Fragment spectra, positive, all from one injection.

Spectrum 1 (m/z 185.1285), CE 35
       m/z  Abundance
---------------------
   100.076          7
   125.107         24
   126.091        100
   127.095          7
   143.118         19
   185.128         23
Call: Ion formula C9H17N2O2+; adduct and structure open. Confidence 1.00. It comes off at 261 s.
Peaks:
  100.076 = C5H10NO+ loss of C4H7NO
  125.107 = C7H13N2+ loss of C2H4O2
  126.091 = C7H12NO+ loss of C2H5NO
  143.118 = C7H15N2O+ loss of C2H2O
  185.128 = C9H17N2O2+ (precursor)

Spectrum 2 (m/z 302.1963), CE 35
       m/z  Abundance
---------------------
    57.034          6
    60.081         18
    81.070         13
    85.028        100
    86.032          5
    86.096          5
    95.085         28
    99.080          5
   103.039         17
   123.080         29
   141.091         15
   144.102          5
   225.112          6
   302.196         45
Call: acylcarnitine; CAR 8:1;O; C15H27NO5; [M+H]+. The places of the oxygens and of any double bond are not determined. It comes off at 261 s.
Peaks:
  57.034 = C3H5O+
  60.081 = C3H10N+
  81.070 = C6H9+
  85.028 = C4H5O2+
  86.096 = C5H12N+
  95.085 = C7H11+
  99.080 = C6H11O+
  103.039 = C4H7O3+
  123.080 = C8H11O+
  141.091 = C8H13O2+
  144.102 = C7H14NO2+
  225.112 = C12H17O4+ loss of C3H11NO
  302.196 = C15H28NO5+ (precursor)

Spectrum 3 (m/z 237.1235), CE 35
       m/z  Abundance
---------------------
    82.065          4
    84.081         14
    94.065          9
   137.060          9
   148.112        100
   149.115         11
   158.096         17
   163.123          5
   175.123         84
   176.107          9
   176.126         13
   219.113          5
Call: Ion formula C12H17N2O3+; adduct and structure open. Confidence 1.00. It comes off at 261 s.
Chance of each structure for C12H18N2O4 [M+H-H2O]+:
  pyrraline, NC(CCCCn1c(C=O)ccc1CO)C(=O)O, p=0.25
  not listed, p=0.75
Peaks:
  82.065 = C5H8N+
  84.081 = C5H10N+
  94.065 = C6H8N+
  137.060 = C8H9O2+
  148.112 = C10H14N+ loss of C2H3NO3
  158.096 = C11H12N+ loss of CH5NO3
  163.123 = C10H15N2+ loss of C2H2O3
  175.123 = C11H15N2+ loss of CH2O3
  176.107 = C11H14NO+ loss of CH3NO2
  219.113 = C12H15N2O2+ loss of H2O

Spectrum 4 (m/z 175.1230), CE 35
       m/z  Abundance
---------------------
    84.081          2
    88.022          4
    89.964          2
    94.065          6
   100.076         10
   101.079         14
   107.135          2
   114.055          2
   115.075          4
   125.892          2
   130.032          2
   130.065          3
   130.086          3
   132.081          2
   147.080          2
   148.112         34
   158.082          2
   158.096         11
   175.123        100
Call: Ion formula C11H15N2+; adduct and structure open. Possibly formed in the source. Confidence 0.96. It comes off at 262 s.
Peaks:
  84.081 = C5H10N+ loss of C6H5N
  94.065 = C6H8N+ loss of C5H7N
  130.065 = C9H8N+ loss of C2H7N
  132.081 = C9H10N+ loss of C2H5N
  148.112 = C10H14N+ loss of HCN
  158.096 = C11H12N+ loss of NH3
  175.123 = C11H15N2+ (precursor)

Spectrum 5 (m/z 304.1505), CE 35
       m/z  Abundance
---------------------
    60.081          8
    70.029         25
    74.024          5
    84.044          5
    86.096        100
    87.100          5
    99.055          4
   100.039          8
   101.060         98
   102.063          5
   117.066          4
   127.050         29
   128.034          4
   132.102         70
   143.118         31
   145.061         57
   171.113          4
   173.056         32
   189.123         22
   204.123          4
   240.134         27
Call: Likely formula C12H21N3O6 ([M+H]+, ion C12H22N3O6+). Confidence 1.00. It comes off at 262 s.
Chance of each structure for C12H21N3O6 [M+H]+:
  Asp-Gly-Leu, CC(C)CC(NC(=O)CNC(=O)C(N)CC(=O)O)C(=O)O, p=0.11
  Asp-Gly-Ile, CCC(C)C(NC(=O)CNC(=O)C(N)CC(=O)O)C(=O)O, p=0.04
  not listed, p=0.85
Peaks:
  60.081 = C3H10N+
  70.029 = C3H4NO+
  74.024 = C2H4NO2+
  84.044 = C4H6NO+
  86.096 = C5H12N+
  99.055 = C4H7N2O+
  100.039 = C4H6NO2+
  101.060 = C5H9O2+
  117.066 = C4H9N2O2+
  127.050 = C5H7N2O2+
  128.034 = C5H6NO3+
  132.102 = C6H14NO2+
  143.118 = C7H15N2O+
  145.061 = C5H9N2O3+
  171.113 = C8H15N2O2+
  173.056 = C6H9N2O4+
  189.123 = C8H17N2O3+
  204.123 = C9H18NO4+
  240.134 = C11H18N3O3+ loss of CH2O2 + H2O

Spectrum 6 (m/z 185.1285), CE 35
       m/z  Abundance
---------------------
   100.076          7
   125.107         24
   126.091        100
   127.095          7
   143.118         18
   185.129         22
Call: Ion formula C9H17N2O2+; adduct and structure open. Confidence 1.00. It comes off at 262 s.
Peaks:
  100.076 = C5H10NO+ loss of C4H7NO
  125.107 = C7H13N2+ loss of C2H4O2
  126.091 = C7H12NO+ loss of C2H5NO
  143.118 = C7H15N2O+ loss of C2H2O
  185.129 = C9H17N2O2+ (precursor)

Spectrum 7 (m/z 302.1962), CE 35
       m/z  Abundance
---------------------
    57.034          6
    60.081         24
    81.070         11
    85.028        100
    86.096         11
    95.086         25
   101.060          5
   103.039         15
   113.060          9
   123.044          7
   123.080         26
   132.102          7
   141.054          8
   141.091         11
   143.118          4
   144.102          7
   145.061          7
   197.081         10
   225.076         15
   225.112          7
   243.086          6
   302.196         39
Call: CAR 8:1;O, C15H27NO5, [M+H]+; acylcarnitine by its class-specific fragments. The places of the oxygens and of any double bond are not determined. It comes off at 262 s.
Peaks:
  57.034 = C3H5O+
  60.081 = C3H10N+
  81.070 = C6H9+
  85.028 = C4H5O2+
  86.096 = C5H12N+
  95.086 = C7H11+
  101.060 = C5H9O2+
  103.039 = C4H7O3+
  113.060 = C6H9O2+
  123.044 = C7H7O2+
  123.080 = C8H11O+
  132.102 = C6H14NO2+
  141.054 = C7H9O3+
  141.091 = C8H13O2+
  144.102 = C7H14NO2+
  225.112 = C12H17O4+ loss of C3H11NO
  302.196 = C15H28NO5+ (precursor)

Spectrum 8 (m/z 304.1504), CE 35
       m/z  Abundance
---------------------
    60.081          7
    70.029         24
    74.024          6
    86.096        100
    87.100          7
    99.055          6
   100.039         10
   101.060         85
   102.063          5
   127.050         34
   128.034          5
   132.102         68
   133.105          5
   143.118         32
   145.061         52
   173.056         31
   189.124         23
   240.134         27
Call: Likely formula C12H21N3O6 ([M+H]+, ion C12H22N3O6+). Confidence 1.00. It comes off at 262 s.
Chance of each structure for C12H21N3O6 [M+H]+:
  Asp-Gly-Leu, CC(C)CC(NC(=O)CNC(=O)C(N)CC(=O)O)C(=O)O, p=0.11
  Asp-Gly-Ile, CCC(C)C(NC(=O)CNC(=O)C(N)CC(=O)O)C(=O)O, p=0.04
  not listed, p=0.85
Peaks:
  60.081 = C3H10N+
  70.029 = C3H4NO+
  74.024 = C2H4NO2+
  86.096 = C5H12N+
  99.055 = C4H7N2O+
  100.039 = C4H6NO2+
  101.060 = C5H9O2+
  127.050 = C5H7N2O2+
  128.034 = C5H6NO3+
  132.102 = C6H14NO2+
  143.118 = C7H15N2O+
  145.061 = C5H9N2O3+
  173.056 = C6H9N2O4+
  189.124 = C8H17N2O3+
  240.134 = C11H18N3O3+ loss of CH2O2 + H2O

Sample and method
Acquired on: Thermo Orbitrap Exploris 480
Preparation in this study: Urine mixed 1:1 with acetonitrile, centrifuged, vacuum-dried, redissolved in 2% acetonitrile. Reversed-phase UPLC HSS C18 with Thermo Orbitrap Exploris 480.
Sample: run type: pooled QC; material: Urine; chromatography: Reversed phase; ACQUITY UPLC HSS C18 (100 x 2.1mm,1.8um); sample source: Solvent Mixture
Data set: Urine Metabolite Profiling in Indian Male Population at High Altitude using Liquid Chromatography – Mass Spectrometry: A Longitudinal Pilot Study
